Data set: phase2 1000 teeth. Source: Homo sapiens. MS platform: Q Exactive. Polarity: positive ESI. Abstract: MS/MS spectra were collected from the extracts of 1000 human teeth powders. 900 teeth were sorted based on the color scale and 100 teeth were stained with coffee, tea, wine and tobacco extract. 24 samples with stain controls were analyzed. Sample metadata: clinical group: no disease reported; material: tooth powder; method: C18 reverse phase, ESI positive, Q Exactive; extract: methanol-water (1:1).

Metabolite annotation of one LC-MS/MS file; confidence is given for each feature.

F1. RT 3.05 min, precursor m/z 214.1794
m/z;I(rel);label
81.0697;15;C6H9+
83.0491;12;C5H7O+
95.0488;7;C6H7O+
95.0853;26;C7H11+
97.1009;12;C7H13+
109.1010;17;C8H13+
112.0754;100;C6H10NO+
121.1008;9;C9H13+ (loss of C3H11NO2)
123.1165;99;C9H15+ (loss of C3H9NO2)
141.0001;16;
151.1478;86;C11H19+ (loss of CH5NO2)
158.0267;9;
196.1690;48;C12H22NO+ (loss of H2O)
214.1797;8;precursor
Assignment: Composition C12H24NO2+; not identified further. Estimated probability 1.00.

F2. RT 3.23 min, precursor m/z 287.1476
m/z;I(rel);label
81.0698;4;C6H9+
87.0440;2;
89.0595;100;C4H9O2+
107.0701;2;
109.0645;5;C7H9O+
113.0594;10;C6H9O2+
127.0750;10;C7H11O2+
133.0855;87;C6H13O3+
137.0595;4;
137.0707;2;
153.0907;7;C9H13O2+
181.0854;5;C10H13O3+
199.0959;10;C10H15O4+ (loss of C4H8O2)
287.1483;72;precursor
Assignment: Formula only (level 4): ion C14H23O6+; adduct uncertain.

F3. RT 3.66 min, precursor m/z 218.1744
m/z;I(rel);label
88.0393;4;C3H6NO2+
91.0541;4;C7H7+
95.0852;4;C7H11+
105.0698;3;C8H9+
111.1166;14;C8H15+
113.1321;17;C8H17+
156.1380;29;C9H18NO+ (loss of C2H6O2)
174.1485;37;C9H20NO2+ (loss of C2H4O)
176.9715;3;
186.0907;3;
190.1244;2;
200.1637;19;C11H22NO2+ (loss of H2O)
201.1108;2;
218.1745;100;precursor
Assignment: Likely formula C11H23NO3 ([M+H]+, ion C11H24NO3+). Estimated probability 0.90.

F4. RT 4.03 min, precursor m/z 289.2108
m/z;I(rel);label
83.0855;7;C6H11+
90.9765;17;
100.1118;77;C6H14N+
113.0593;29;C6H9O2+
114.0629;7;
115.0641;7;
115.0746;10;C6H11O2+
117.1382;15;C6H17N2+
143.1175;100;C7H15N2O+
161.1281;9;C7H17N2O2+
187.1074;7;C8H15N2O3+
203.1748;48;C10H23N2O2+ (loss of C4H6O2)
229.1553;15;
254.1465;11;
Assignment: Likely formula C14H28N2O4 ([M+H]+, ion C14H29N2O4+). Estimated probability 0.96.
Structure candidates for C14H28N2O4 [M+H]+, most likely first: CC(C)OC(=O)NCCCCCCNC(=O)OC(C)C 0.19; something else 0.81

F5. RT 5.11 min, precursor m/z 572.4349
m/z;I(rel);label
85.1011;19;C6H13+
87.0438;6;C4H7O2+
89.0595;100;C4H9O2+
104.1068;6;
117.0907;6;C6H13O2+
119.0854;2;
133.0856;60;C6H13O3+
177.1119;19;C8H17O4+
184.0733;6;
185.1882;3;
221.1371;2;
229.2158;6;C14H29O2+
415.2522;6;C18H39O10+
555.4073;8;C28H59O10+ (loss of NH3)
Assignment: Composition C28H62NO10+; not identified further. Likely class: Organooxygen compounds. Estimated probability 1.00.

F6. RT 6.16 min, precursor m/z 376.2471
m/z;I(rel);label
81.0699;3;
93.0696;2;
97.0646;1;
149.0229;100;C8H5O3+
167.0335;49;C8H7O4+
231.1009;2;
249.1113;13;C14H17O4+
263.0450;1;
264.0494;3;
320.1122;2;
335.2181;5;
Assignment: Composition C22H34NO4+; not identified further. Likely class: Benzene and substituted derivatives. Estimated probability 0.98.

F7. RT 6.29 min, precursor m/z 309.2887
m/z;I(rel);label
83.0490;3;
83.0854;2;
98.0961;9;C6H12N+
112.0753;10;C6H10NO+
112.1117;2;
123.1164;1;
126.0909;4;C7H12NO+
126.1273;4;
140.1429;2;
151.1112;2;
168.1378;100;C10H18NO+
309.2887;53;precursor
Assignment: Likely formula C19H36N2O ([M+H]+, ion C19H37N2O+). Estimated probability 0.95.
